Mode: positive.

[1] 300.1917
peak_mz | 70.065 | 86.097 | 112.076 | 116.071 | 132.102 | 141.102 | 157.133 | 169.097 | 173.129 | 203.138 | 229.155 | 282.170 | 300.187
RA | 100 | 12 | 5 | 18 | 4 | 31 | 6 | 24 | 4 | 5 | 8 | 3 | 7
label | C4H8N+ | C5H12N+ | C6H10NO+ | C5H10NO2+ | - | C7H13N2O+ | C8H17N2O+ | C8H13N2O2+ | - | C9H19N2O3+ (C5H7NO lost) | C11H21N2O3+ (C3H5NO lost) | - | -
Best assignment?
Ion C14H26N3O4+, likely [M+H]+ of C14H25N3O4; structure open. Likely class: Carboxylic acids and derivatives. (p = 0.97). RT 1.6 min.
Ranked candidates for C14H25N3O4 [M+H]+: Ala-Ile-Pro, CCC(C)C(NC(=O)C(C)N)C(=O)N1CCCC1C(=O)O, p=0.20; Ala-Leu-Pro, CC(C)CC(NC(=O)C(C)N)C(=O)N1CCCC1C(=O)O, p=0.07; none of these, p=0.73

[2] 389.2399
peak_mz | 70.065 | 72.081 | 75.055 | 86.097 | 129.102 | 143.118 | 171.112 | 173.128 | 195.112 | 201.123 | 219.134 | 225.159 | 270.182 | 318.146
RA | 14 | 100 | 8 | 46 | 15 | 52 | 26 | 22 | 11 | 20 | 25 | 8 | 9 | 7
label | C4H8N+ | C4H10N+ | C2H7N2O+ | C5H12N+ | C6H13N2O+ | C7H15N2O+ | C8H15N2O2+ | C8H17N2O2+ | C10H15N2O2+ | C9H17N2O3+ | C9H19N2O4+ | C12H21N2O2+ | C13H24N3O3+ | -
Annotation?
Ion C17H33N4O6+, likely [M+H]+ of C17H32N4O6; structure open. Likely class: Polypeptides. (p = 0.97). RT 1.6 min.
Ranked candidates for C17H32N4O6 [M+H]+: CCC(C)C(NC(=O)CN)C(=O)NC(C(=O)NC(C(=O)O)C(C)O)C(C)C (in silico), p=0.13; none of these, p=0.87

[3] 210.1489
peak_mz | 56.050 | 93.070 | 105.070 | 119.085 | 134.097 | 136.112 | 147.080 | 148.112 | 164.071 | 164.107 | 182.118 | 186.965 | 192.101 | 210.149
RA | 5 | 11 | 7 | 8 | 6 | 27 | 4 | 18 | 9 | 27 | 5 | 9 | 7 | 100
label | C3H6N+ | C7H9+ | C8H9+ | C9H11+ (C3H9NO2 lost) | C9H12N+ (C3H8O2 lost) | C9H14N+ (C3H6O2 lost) | C10H11O+ (C2H9NO lost) | C10H14N+ (C2H6O2 lost) | - | C10H14NO+ (C2H6O lost) | C10H16NO2+ (C2H4 lost) | - | - | C12H20NO2+ (precursor)
Best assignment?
Composition C12H20NO2+; not identified further. (p = 0.96). RT 1.7 min.

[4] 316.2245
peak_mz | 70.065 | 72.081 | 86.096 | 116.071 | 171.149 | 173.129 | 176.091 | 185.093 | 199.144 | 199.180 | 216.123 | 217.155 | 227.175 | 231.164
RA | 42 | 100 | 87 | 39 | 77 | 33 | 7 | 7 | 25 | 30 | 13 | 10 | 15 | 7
label | C4H8N+ | C4H10N+ | C5H12N+ | C5H10NO2+ | C9H19N2O+ | C8H17N2O2+ | - | C8H13N2O3+ | C10H19N2O2+ | C11H23N2O+ | C10H18NO4+ | C10H21N2O3+ (C5H9NO lost) | C12H23N2O2+ (C3H7NO2 lost) | -
What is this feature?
Ion C15H30N3O4+, likely [M+H]+ of C15H29N3O4; structure open. (p = 0.97). RT 1.7 min.

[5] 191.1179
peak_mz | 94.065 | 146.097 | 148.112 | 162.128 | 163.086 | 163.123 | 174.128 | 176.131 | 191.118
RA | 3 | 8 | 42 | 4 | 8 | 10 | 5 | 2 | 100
label | C6H8N+ (C5H7NO lost) | C10H12N+ (CH3NO lost) | C10H14N+ (HNCO lost) | - | C9H11N2O+ (C2H4 lost) | C10H15N2+ (CO lost) | - | - | C11H15N2O+ (precursor)
Annotation?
Ion C11H15N2O+, likely [M+H]+ of C11H14N2O; structure open. (p = 1.00). RT 1.7 min.
Ranked candidates for C11H14N2O [M+H]+: 3,4,6,7,8,9-hexahydro-2H-pyrido[3,4-b]indolizin-1-one, O=C1NCCc2c1cc1n2CCCC1, p=0.05; 1,3-diazatricyclo[6.4.1.04,13]trideca-6,8(13)-dien-2-one, O=C1NC2CC=CC3=C2N1CCCC3, p=0.04; 2,3,4,5,6,7,8,9-octahydropyrido[3,4-b]indol-1-one, O=C1NCCc2c1[nH]c1c2CCCC1, p=0.04; none of these, p=0.87

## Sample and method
Source given for the study: environmental samples
Instrument: Q Exactive
Preparation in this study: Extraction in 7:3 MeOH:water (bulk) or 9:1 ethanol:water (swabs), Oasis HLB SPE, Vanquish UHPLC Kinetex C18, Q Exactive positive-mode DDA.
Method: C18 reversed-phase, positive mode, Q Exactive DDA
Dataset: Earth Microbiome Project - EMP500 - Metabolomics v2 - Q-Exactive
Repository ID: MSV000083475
